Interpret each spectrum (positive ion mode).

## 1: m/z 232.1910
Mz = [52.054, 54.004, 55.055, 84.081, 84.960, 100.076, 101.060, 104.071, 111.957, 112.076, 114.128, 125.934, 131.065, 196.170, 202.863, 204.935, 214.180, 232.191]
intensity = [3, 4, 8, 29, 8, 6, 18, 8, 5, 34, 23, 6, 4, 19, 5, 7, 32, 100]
Ion C12H26NO3+, likely [M+H]+ of C12H25NO3; structure open. Retention 2.7 min.
Assigned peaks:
232.191 = precursor
214.180 = C12H24NO2+ (H2O lost)
196.170 = C12H22NO+ (2 H2O lost)
114.128 = C7H16N+
112.076 = C6H10NO+
104.071 = C4H10NO2+
101.060 = C5H9O2+
100.076 = C5H10NO+
84.081 = C5H10N+
55.055 = C4H7+

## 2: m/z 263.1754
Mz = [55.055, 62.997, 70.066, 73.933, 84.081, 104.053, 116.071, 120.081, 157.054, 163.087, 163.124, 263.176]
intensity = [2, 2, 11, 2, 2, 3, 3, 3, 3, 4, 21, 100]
Composition C15H23N2O2+; not identified further. Retention 2.5 min.
Assigned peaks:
263.176 = precursor
163.124 = C10H15N2+
163.087 = C9H11N2O+
120.081 = C8H10N+
116.071 = C5H10NO2+
84.081 = C5H10N+
70.066 = C4H8N+
55.055 = C4H7+
Ranked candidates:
CN1CCCC1c1ccc[n+](CCCCC(=O)O)c1 as [M]+ (in silico) (10%)
5-hydroxy-1-(4-phenylpiperazin-1-yl)pentan-1-one, O=C(CCCCO)N1CCN(c2ccccc2)CC1 as [M+H]+ (5%)
O=C(CCCCO)N1CCCCC1c1cccnc1 as [M+H]+ (in silico) (3%)
other (82%)

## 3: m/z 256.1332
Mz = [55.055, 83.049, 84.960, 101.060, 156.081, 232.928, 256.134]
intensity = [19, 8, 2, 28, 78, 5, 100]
Ion C16H18NO2+, likely [M]+ of C16H18NO2; structure open. Class: Pyridines and derivatives. Retention 2.5 min.
Assigned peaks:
256.134 = precursor
156.081 = C11H10N+
101.060 = C5H9O2+
83.049 = C5H7O+
55.055 = C4H7+
Ranked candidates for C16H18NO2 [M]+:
O=C(O)CCCC[n+]1ccc(-c2ccccc2)cc1 (in silico) (18%)
O=C(O)CCCC[n+]1cccc(-c2ccccc2)c1 (in silico) (3%)
other (79%)

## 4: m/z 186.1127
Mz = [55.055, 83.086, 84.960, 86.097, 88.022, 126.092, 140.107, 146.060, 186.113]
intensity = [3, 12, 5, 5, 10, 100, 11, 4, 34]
Composition C9H16NO3+; not identified further. Retention 2.7 min.
Assigned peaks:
186.113 = precursor
140.107 = C8H14NO+ (CH2O2 lost)
126.092 = C7H12NO+ (C2H4O2 lost)
86.097 = C5H12N+
83.086 = C6H11+

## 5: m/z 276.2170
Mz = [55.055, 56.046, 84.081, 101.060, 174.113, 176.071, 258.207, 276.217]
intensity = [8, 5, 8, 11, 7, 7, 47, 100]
Ion C14H30NO4+, likely [M+H]+ of C14H29NO4; structure open. Retention 2.7 min.
Assigned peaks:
276.217 = precursor
258.207 = C14H28NO3+ (H2O lost)
174.113 = C8H16NO3+
101.060 = C5H9O2+
84.081 = C5H10N+
55.055 = C4H7+
Ranked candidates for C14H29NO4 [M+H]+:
2-(hydroxymethyl)-1-octylpiperidine-3,4,5-triol, CCCCCCCCN1CC(O)C(O)C(O)C1CO (6%)
2-(hydroxymethyl)-6-octylpiperidine-3,4,5-triol, CCCCCCCCC1NC(CO)C(O)C(O)C1O (4%)
CCCCCCCCC(O)C1NC(CO)C(O)C1O (4%)
other (86%)

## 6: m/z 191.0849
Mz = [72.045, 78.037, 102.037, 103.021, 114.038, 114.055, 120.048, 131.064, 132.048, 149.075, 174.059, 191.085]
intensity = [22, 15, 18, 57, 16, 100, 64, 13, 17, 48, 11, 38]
Composition C7H15N2O2S+; not identified further. Class: Carboxylic acids and derivatives. Retention 2.5 min.
Assigned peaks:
191.085 = precursor
174.059 = C7H12NO2S+ (NH3 lost)
149.075 = C5H13N2OS+ (C2H2O lost)
132.048 = C5H10NOS+ (C2H5NO lost)
131.064 = C5H11N2S+ (C2H4O2 lost)
120.048 = C4H10NOS+ (C3H5NO lost)
114.055 = C5H8NO2+ (C2H7NS lost)
114.038 = C5H8NS+ (C2H7NO2 lost)
103.021 = C4H7OS+ (C3H8N2O lost)
102.037 = C4H8NS+ (C3H7NO2 lost)
78.037 = C2H8NS+
72.045 = C3H6NO+

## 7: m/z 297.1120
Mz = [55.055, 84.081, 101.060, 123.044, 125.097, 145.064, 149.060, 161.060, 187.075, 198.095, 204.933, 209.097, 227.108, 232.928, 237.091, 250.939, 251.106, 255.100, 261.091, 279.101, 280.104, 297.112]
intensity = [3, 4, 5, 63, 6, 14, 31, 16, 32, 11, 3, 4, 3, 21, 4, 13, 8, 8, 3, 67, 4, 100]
Composition C18H17O4+; not identified further. Retention 2.7 min.
Assigned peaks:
297.112 = precursor
279.101 = C18H15O3+ (H2O lost)
261.091 = C18H13O2+ (2 H2O lost)
251.106 = C17H15O2+ (CH2O2 lost)
237.091 = C16H13O2+ (C2H4O2 lost)
209.097 = C15H13O+ (C3H4O3 lost)
187.075 = C12H11O2+
161.060 = C10H9O2+
149.060 = C9H9O2+
145.064 = C10H9O+
123.044 = C7H7O2+
101.060 = C5H9O2+
55.055 = C4H7+

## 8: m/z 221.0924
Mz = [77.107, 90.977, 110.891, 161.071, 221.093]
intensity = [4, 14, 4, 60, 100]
Ion C11H13N2O3+, likely [M+H]+ of C11H12N2O3; structure open. Retention 2.6 min.
Assigned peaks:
221.093 = precursor
161.071 = C9H9N2O+ (C2H4O2 lost)

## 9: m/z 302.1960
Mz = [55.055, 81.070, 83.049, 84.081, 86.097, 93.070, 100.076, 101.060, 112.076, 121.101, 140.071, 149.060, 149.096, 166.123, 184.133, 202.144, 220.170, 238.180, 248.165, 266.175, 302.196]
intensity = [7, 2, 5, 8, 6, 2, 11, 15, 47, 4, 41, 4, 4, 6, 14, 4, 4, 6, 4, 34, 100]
Ion C15H28NO5+, likely [M+H]+ of C15H27NO5; structure open. Retention 2.6 min.
Assigned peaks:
302.196 = precursor
266.175 = C15H24NO3+ (2 H2O lost)
248.165 = C15H22NO2+ (3 H2O lost)
238.180 = C14H24NO2+ (CH2O2 + H2O lost)
220.170 = C14H22NO+ (CH6O4 lost)
202.144 = C10H20NO3+
184.133 = C10H18NO2+
166.123 = C10H16NO+
149.096 = C10H13O+
149.060 = C9H9O2+
140.071 = C7H10NO2+
121.101 = C9H13+
112.076 = C6H10NO+
101.060 = C5H9O2+
100.076 = C5H10NO+
86.097 = C5H12N+
84.081 = C5H10N+
83.049 = C5H7O+
81.070 = C6H9+
55.055 = C4H7+

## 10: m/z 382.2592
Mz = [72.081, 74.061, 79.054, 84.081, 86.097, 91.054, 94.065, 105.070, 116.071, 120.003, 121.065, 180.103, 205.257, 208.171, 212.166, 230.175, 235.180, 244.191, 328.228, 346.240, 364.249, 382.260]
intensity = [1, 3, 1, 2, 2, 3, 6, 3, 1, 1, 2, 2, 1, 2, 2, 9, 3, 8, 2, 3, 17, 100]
Ion C21H36NO5+, likely [M+H]+ of C21H35NO5; structure open. Retention 2.7 min.
Assigned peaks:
382.260 = precursor
364.249 = C21H34NO4+ (H2O lost)
346.240 = C21H32NO3+ (2 H2O lost)
328.228 = C21H30NO2+ (3 H2O lost)
244.191 = C13H26NO3+
230.175 = C12H24NO3+
212.166 = C12H22NO2+
208.171 = C13H22NO+
180.103 = C10H14NO2+
121.065 = C8H9O+
116.071 = C5H10NO2+
105.070 = C8H9+
94.065 = C6H8N+
91.054 = C7H7+
86.097 = C5H12N+
84.081 = C5H10N+
79.054 = C6H7+
74.061 = C3H8NO+
72.081 = C4H10N+

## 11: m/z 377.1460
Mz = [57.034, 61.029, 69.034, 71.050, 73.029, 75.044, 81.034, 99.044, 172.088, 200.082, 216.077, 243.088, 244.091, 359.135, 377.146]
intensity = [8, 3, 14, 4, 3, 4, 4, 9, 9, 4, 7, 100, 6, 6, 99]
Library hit: Riboflavin; C17H20N4O6; [M+H]+; c1c(C)c(C)cc2nc3c(O)nc(=O)nc-3n(CC(O)C(O)C(O)CO)c12. Belongs to Pteridines and derivatives. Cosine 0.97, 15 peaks. Retention 2.5 min.
Assigned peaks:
377.146 = precursor
359.135 = C17H19N4O5+ (H2O lost)
243.088 = C12H11N4O2+ (piece *n1c2nc(=O)nc(O)c-2nc2cc(C)c(C)cc21)
216.077 = C11H10N3O2+
200.082 = C11H10N3O+
172.088 = C10H10N3+
99.044 = C5H7O2+
81.034 = C5H5O+
75.044 = C3H7O2+
73.029 = C3H5O2+
71.050 = C4H7O+
69.034 = C4H5O+
61.029 = C2H5O2+
57.034 = C3H5O+

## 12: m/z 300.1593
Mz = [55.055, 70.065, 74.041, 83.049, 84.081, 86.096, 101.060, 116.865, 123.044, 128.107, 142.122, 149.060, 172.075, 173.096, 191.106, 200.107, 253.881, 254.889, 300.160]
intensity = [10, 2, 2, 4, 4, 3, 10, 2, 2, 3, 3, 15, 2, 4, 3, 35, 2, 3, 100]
Composition C18H22NO3+; not identified further. Retention 2.6 min.
Assigned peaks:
300.160 = precursor
200.107 = C13H14NO+
191.106 = C12H15O2+
173.096 = C12H13O+
172.075 = C11H10NO+
149.060 = C9H9O2+
142.122 = C8H16NO+
128.107 = C7H14NO+
123.044 = C7H7O2+
101.060 = C5H9O2+
86.096 = C5H12N+
84.081 = C5H10N+
83.049 = C5H7O+
70.065 = C4H8N+
55.055 = C4H7+

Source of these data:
Sample origin: Rattus norvegicus
Mass spectrometer: Q Exactive
Study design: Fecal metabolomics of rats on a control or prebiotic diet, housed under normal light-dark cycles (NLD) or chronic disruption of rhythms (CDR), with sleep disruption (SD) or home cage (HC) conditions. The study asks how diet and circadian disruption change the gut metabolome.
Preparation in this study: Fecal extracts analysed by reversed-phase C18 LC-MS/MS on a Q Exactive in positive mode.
Run details: treatment: prebiotic diet; material: feces
Title: ONR Primary - Rat - fecal
Tags: ONR, Stool, metabolomics, sleep, GNPS
MassIVE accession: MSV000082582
